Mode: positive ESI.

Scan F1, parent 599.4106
81.0701;999[C6H9+] 95.0854;759[C7H11+] 107.0855;834[C8H11+] 119.0856;975[C9H11+] 145.1010;770[C11H13+] 157.1013;435[C12H13+] 167.1065;809[C10H15O2+] 221.1534;955[C14H21O2+] 507.3467;879[C33H47O4+ loss of C7H8] 599.4041;716[C40H55O4+ (precursor)]
ID: The ion is C40H55O4+. Class: Prenol lipids. Confidence 0.96. tR 5.9 min.

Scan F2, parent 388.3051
81.0701;999[C6H9+] 86.0602;434 95.0856;922[C7H11+] 109.1012;588[C8H13+] 135.1168;555[C10H15+] 146.0813;378 261.2222;521[C18H29O+] 279.2317;845[C18H31O2+] 353.2702;789[C21H37O4+ loss of H2O + NH3] 370.3330;490
ID: The ion is C21H42NO5+. Confidence 0.99. tR 5.2 min.

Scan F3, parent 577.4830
81.0700;631[C6H9+] 93.0699;152[C7H9+] 95.0855;569[C7H11+] 109.1012;326[C8H13+] 121.1012;172[C9H13+] 123.1167;171[C9H15+] 133.1012;171[C10H13+] 135.1170;139[C10H15+] 279.2313;999[C18H31O2+] 559.4730;146[C36H63O4+ loss of H2O]
ID: Ion formula probably C36H65O5+. Confidence 0.90. tR 6.2 min.

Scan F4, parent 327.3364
81.0701;80[C6H9+] 83.0857;84[C6H11+] 95.0855;110[C7H11+] 109.1012;130[C8H13+] 123.1168;35 137.0960;53[C9H13O+] 173.1174;99 239.2373;34 310.3099;999[C20H40NO+ loss of NH3] 327.3367;709[C20H43N2O+ (precursor)]
ID: Likely formula C20H42N2O ([M+H]+, ion C20H43N2O+). Class: Fatty Acyls. Confidence 0.97. tR 5.1 min.

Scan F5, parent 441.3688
81.0702;221[C6H9+] 84.0811;192[C5H10N+] 86.0965;999[C5H12N+] 93.0701;85[C7H9+] 95.0857;196[C7H11+] 107.0857;72[C8H11+] 109.1015;185[C8H13+] 165.0910;523[C10H13O2+] 166.0947;178 205.1227;93[C13H17O2+]
ID: Likely formula C25H48N2O4 ([M+H]+, ion C25H49N2O4+). Class: Carboxylic acids and derivatives. Another ion of the same compound would help confirm this. Confidence 0.92. tR 5.7 min.

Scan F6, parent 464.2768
79.0544;84[C6H7+] 81.0700;179[C6H9+] 93.0699;115[C7H9+] 95.0855;164[C7H11+] 109.1011;76[C8H13+] 112.9998;199[CH6O4P+] 121.1011;74[C9H13+] 169.0261;208[C4H10O5P+] 261.2202;79[C18H29O+] 335.2578;999[C21H35O3+]
ID: Likely formula C22H39O7P ([M+NH4]+, ion C22H43NO7P+). Class: Glycerophospholipids. Confidence 0.98. tR 5.1 min.
Candidates for C22H39O7P [M+NH4]+, with the chance of each: CCC=CCC=CCC=CCCCCCCCC(=O)OCC(O)COP(=O)(O)OC (in silico), p=0.16; CCC=CCC=CCC=CCCCCCCCC(=O)OC(CO)COP(=O)(O)OC (in silico), p=0.03; not listed, p=0.81

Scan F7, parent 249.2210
81.0700;215[C6H9+] 93.0700;90[C7H9+] 95.0856;268[C7H11+] 109.1012;191[C8H13+] 115.0756;83 133.1012;89[C10H13+] 147.1168;83[C11H15+] 175.1484;78[C13H19+ loss of C4H10O] 231.2104;87[C17H27+ loss of H2O] 249.2216;999[C17H29O+ (precursor)]
ID: The ion is C17H29O+. Confidence 1.00. tR 5.3 min.

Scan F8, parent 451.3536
81.0701;30 86.0966;999[C5H12N+] 88.1122;31 95.0856;36 112.9999;54 169.0262;94 339.2898;260[C21H39O3+] 348.3266;184[C23H42NO+] 376.3214;39
ID: Likely formula C26H46N2O4 ([M+H]+, ion C26H47N2O4+). Confidence 0.93. tR 5.5 min.

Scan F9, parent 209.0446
84.9599;151 91.0543;54[C7H7+] 93.0336;124[C6H5O+] 106.0414;316[C7H6O+•] 121.0649;377[C8H9O+ loss of C2O4] 149.0597;501 153.0914;52 177.0549;324 181.0849;54 209.0447;999[C10H9O5+ (precursor)]
ID: Ion formula probably C10H9O5+. Confidence 0.65. tR 4.3 min.

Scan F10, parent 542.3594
87.0554;96[C3H7N2O+] 120.0809;999[C8H10N+] 122.0966;39 133.0609;454[C4H9N2O3+] 382.3110;142[C26H40NO+]
ID: Likely formula C31H47N3O5 ([M+H]+, ion C31H48N3O5+). Class: Carboxylic acids and derivatives. Confidence 0.92. tR 5.4 min.
Candidates for C31H47N3O5 [M+H]+, with the chance of each: CCCCCC=CCC=CCCCCCCCC(=O)NC(Cc1ccccc1)C(=O)NC(CC(N)=O)C(=O)O (in silico), p=0.16; CCCCCC=CCC=CCCCCCCCC(=O)NC(CC(N)=O)C(=O)NC(Cc1ccccc1)C(=O)O (in silico), p=0.05; not listed, p=0.79

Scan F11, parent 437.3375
81.0702;100[C6H9+] 93.0702;38 95.0856;48[C7H11+] 97.1012;36 107.0856;39 109.1014;51[C8H13+] 175.1088;43[C7H15N2O3+] 334.3103;999[C22H40NO+] 362.3041;215[C23H40NO2+ loss of C2H5NO2] 405.2831;112
ID: Likely formula C25H44N2O4 ([M+H]+, ion C25H45N2O4+). Class: Carboxylic acids and derivatives. Confidence 0.94. tR 5.5 min.
Candidates for C25H44N2O4 [M+H]+, with the chance of each: CCCCCC=CCC=CCCCCCCCC(=O)NC(C(=O)NCC(=O)O)C(C)C (in silico), p=0.15; not listed, p=0.85

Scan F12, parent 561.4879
81.0700;820[C6H9+] 93.0698;166[C7H9+] 95.0856;999[C7H11+] 109.1013;367[C8H13+] 121.1013;100[C9H13+] 123.1170;293[C9H15+] 135.1169;196[C10H15+] 137.1329;211[C10H17+] 279.2309;417[C18H31O2+] 561.4868;200[C36H65O4+ (precursor)]
ID: The ion is C36H65O4+. Class: Fatty Acyls. Confidence 1.00. tR 6.5 min.

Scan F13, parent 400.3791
81.0701;68[C6H9+] 83.0856;78[C6H11+] 95.0855;76[C7H11+] 144.1385;969[C8H18NO+] 252.2684;99[C17H34N+] 264.2685;85 270.2792;155[C17H36NO+] 282.2791;816[C18H36NO+] 300.2894;999[C18H38NO2+] 400.3787;958[C24H50NO3+ (precursor)]
ID: Likely formula C24H49NO3 ([M+H]+, ion C24H50NO3+). Confidence 0.80. tR 5.5 min.

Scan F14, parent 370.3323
81.0701;186[C6H9+] 83.0857;78[C6H11+] 95.0856;189[C7H11+] 109.1012;95[C8H13+] 116.1070;996[C6H14NO+] 121.1011;78[C9H13+] 262.2531;88 280.2632;720[C18H34NO+ loss of C4H10O2] 298.2735;689[C18H36NO2+ loss of C4H8O] 370.3320;999[C22H44NO3+ (precursor)]
ID: The ion is C22H44NO3+. Confidence 0.98. tR 5.2 min.

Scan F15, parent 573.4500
81.0700;999[C6H9+] 93.0700;421[C7H9+] 95.0856;983[C7H11+] 107.0855;372[C8H11+] 109.1013;497[C8H13+] 121.1012;298[C9H13+] 135.1168;367[C10H15+] 277.2158;782[C18H29O2+] 279.2314;269[C18H31O2+] 281.1353;380
ID: Ion formula probably C36H61O5+. Confidence 0.55. tR 5.8 min.

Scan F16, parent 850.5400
79.0545;71[C6H7+] 81.0700;136[C6H9+] 85.1013;52[C6H13+] 93.0700;85[C7H9+] 95.0857;184[C7H11+] 107.0856;57[C8H11+] 109.1013;103[C8H13+] 121.1009;73[C9H13+] 573.4883;999[C37H65O4+] 667.4523;83[C34H68O10P+]
ID: Fragments are those of a phosphatidylinositol. Mass fits PI 34:3, C43H77O13P, as [M+NH4]+. Sum composition; the individual chains are not resolved. tR 5.4 min.

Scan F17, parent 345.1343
131.0489;160[C9H7O+] 164.9859;33 191.0705;206[C11H11O3+] 225.0908;60[C15H13O2+] 253.0854;67[C16H13O3+ loss of C3H8O3] 285.1138;69[C17H17O4+ loss of C2H4O2] 295.0958;160[C18H15O4+ loss of CH6O2] 313.1067;999[C18H17O5+ loss of CH4O] 345.1333;218[C19H21O6+ (precursor)]
ID: The ion is C19H21O6+. Confidence 0.99. tR 4.3 min.

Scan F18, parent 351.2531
81.0701;521[C6H9+] 93.0699;528[C7H9+] 95.0856;380[C7H11+] 99.0805;392[C6H11O+] 107.0855;406[C8H11+] 135.1169;426[C10H15+] 151.1119;497[C10H15O+] 179.1431;999[C12H19O+] 277.2158;847[C18H29O2+ loss of C3H6O2] 351.2532;569[C21H35O4+ (precursor)]
ID: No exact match. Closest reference: FA 18:3;O ([M+H]+ 295.2268), shifted by +56.0262 (+C3H4O). That gives C21H34O4 ([M+H]+). The link is tentative. tR 5.1 min.

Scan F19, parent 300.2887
79.0543;115[C6H7+] 81.0701;189[C6H9+] 93.0699;146[C7H9+] 95.0856;214[C7H11+] 109.1014;126[C8H13+] 121.1011;199[C9H13+] 135.1169;105[C10H15+] 264.2679;109[C18H34N+ loss of 2 H2O] 282.2788;999[C18H36NO+ loss of H2O] 300.2896;544[C18H38NO2+ (precursor)]
ID: The ion is C18H38NO2+. Confidence 1.00. tR 4.9 min.

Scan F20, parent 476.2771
79.0544;58[C6H7+] 81.0702;120[C6H9+] 93.0700;135[C7H9+] 95.0857;103[C7H11+] 107.0859;59[C8H11+] 109.1014;115[C8H13+] 119.0858;165[C9H11+] 121.1014;105[C9H13+] 304.2631;115[C20H34NO+] 335.2579;999[C21H35O3+]
ID: Lipid: LPE 18:3 (C23H42NO7P, [M+H]+). tR 4.9 min.

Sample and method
Organism or sample type: Zea mays
Mass spectrometer: Q-Exactive
Preparation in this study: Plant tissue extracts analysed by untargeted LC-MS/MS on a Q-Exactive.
Material: seed
Time: time point T4
Treatment: uninoculated control
Project: Corn Time Laps II
